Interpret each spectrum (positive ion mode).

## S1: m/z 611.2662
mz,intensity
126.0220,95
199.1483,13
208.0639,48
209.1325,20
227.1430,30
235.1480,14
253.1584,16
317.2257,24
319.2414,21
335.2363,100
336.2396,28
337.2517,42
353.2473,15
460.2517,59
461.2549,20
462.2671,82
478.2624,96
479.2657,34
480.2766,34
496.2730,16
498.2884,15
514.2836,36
The ion is C26H47N2O10S2+. Another ion of the same compound would help confirm this. (p = 0.96). Retention 3.3 min.
Assigned peaks: 126.0220 C2H8NO3S+; 199.1483 C15H19+; 208.0639 C7H14NO4S+; 227.1430 C16H19O+; 460.2517 C22H38NO9+; 462.2671 C22H40NO9+; 478.2624 C22H40NO10+; 514.2836 C26H44NO7S+ (H3NO3S lost)

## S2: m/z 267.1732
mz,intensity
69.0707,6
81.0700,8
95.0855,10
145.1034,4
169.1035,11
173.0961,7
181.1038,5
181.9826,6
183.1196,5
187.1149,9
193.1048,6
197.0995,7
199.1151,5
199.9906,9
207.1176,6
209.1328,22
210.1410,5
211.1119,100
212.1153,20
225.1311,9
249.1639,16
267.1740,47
The ion is C19H23O+. (p = 0.99). Retention 3.3 min.
Assigned peaks: 69.0707 C5H9+; 81.0700 C6H9+; 95.0855 C7H11+; 173.0961 C12H13O+ (C7H10 lost); 207.1176 C16H15+ (C3H8O lost); 209.1328 C16H17+ (C3H6O lost); 211.1119 C15H15O+ (C4H8 lost); 249.1639 C19H21+ (H2O lost); 267.1740 C19H23O+ (precursor)

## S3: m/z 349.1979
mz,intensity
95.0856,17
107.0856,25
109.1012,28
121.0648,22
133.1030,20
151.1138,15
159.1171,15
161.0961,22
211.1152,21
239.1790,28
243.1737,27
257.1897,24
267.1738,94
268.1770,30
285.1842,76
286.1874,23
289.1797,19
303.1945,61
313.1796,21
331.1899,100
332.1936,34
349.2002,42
Likely formula C20H28O5 ([M+H]+, ion C20H29O5+). (p = 0.98). Retention 3.3 min.
Assigned peaks: 95.0856 C7H11+; 107.0856 C8H11+; 109.1012 C8H13+; 121.0648 C8H9O+; 159.1171 C12H15+; 161.0961 C11H13O+; 239.1790 C18H23+; 243.1737 C17H23O+; 257.1897 C18H25O+ (C2H4O4 lost); 267.1738 C19H23O+ (CH6O4 lost); 285.1842 C19H25O2+ (CH2O2 + H2O lost); 289.1797 C18H25O3+ (C2H4O2 lost); 303.1945 C19H27O3+ (CH2O2 lost); 313.1796 C20H25O3+ (2 H2O lost); 331.1899 C20H27O4+ (H2O lost); 349.2002 C20H29O5+ (precursor)

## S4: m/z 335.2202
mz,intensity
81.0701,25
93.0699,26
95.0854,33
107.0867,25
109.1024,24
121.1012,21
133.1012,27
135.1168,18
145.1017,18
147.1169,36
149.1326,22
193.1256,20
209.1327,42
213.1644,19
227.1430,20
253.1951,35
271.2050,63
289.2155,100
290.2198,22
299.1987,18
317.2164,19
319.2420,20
Likely formula C20H30O4 ([M+H]+, ion C20H31O4+). (p = 0.94). Retention 3.4 min.
Assigned peaks: 81.0701 C6H9+; 93.0699 C7H9+; 95.0854 C7H11+; 121.1012 C9H13+; 133.1012 C10H13+; 135.1168 C10H15+; 145.1017 C11H13+; 147.1169 C11H15+; 149.1326 C11H17+; 213.1644 C16H21+; 253.1951 C19H25+ (CH6O4 lost); 271.2050 C19H27O+ (CH2O2 + H2O lost); 289.2155 C19H29O2+ (CH2O2 lost)
Structure candidates for C20H30O4 [M+H]+, most likely first: Agathic acid, C=C1CCC2C(C)(C(=O)O)CCCC2(C)C1CCC(C)=CC(=O)O, p=0.17; C=CC1(C)CC(O)C2(CCC3C(C)(C(=O)O)CCCC3(C)C2=O)C1, p=0.11; CC1(C(=O)O)CCCC2(C)C3CCC4CC3(CCC12)CC4C(=O)O, p=0.07; not listed, p=0.65

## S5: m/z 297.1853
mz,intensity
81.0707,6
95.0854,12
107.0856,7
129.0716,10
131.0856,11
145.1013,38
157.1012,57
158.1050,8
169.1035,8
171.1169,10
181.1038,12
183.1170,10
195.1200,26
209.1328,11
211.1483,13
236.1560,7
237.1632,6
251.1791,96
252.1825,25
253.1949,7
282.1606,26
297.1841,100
The ion is C20H25O2+. (p = 1.00). Retention 3.4 min.
Assigned peaks: 81.0707 C6H9+; 95.0854 C7H11+; 107.0856 C8H11+; 131.0856 C10H11+; 145.1013 C11H13+; 157.1012 C12H13+; 171.1169 C13H15+; 183.1170 C14H15+; 209.1328 C16H17+ (C4H8O2 lost); 211.1483 C16H19+ (C4H6O2 lost); 237.1632 C18H21+ (C2H4O2 lost); 251.1791 C19H23+ (CH2O2 lost); 253.1949 C19H25+ (CO2 lost); 282.1606 C19H22O2+•; 297.1841 C20H25O2+ (precursor)
Structure candidates, most likely first: CC(C)(O)c1ccc2c(c1)C(O)CC1C(C)(C(=O)O)CCCC21C as [M+H-2H2O]+, p=0.19; C=C(C)c1ccc2c(c1)C=CC1C(C)(C(=O)O)CCCC21C as [M+H]+, p=0.05; not listed, p=0.76

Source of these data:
Organism or sample type: Mus musculus
Instrument: Q-Exactive
Preparation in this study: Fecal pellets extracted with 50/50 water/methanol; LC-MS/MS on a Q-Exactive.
Sample metadata: treatment: intermittent hypoxia (IHH); extract: 50/50 water/methanol; dose: 8 weeks; time: collection 16; material: feces; cage: 1; genotype: LDLR knockout; setting: In chamber; latitude and longitude as deposited: 32.84 N, 117.26 W; medium: high-fat diet
Data set: Mouse Fecal Metabolites
Tags: Mouse, Fecal, Feces
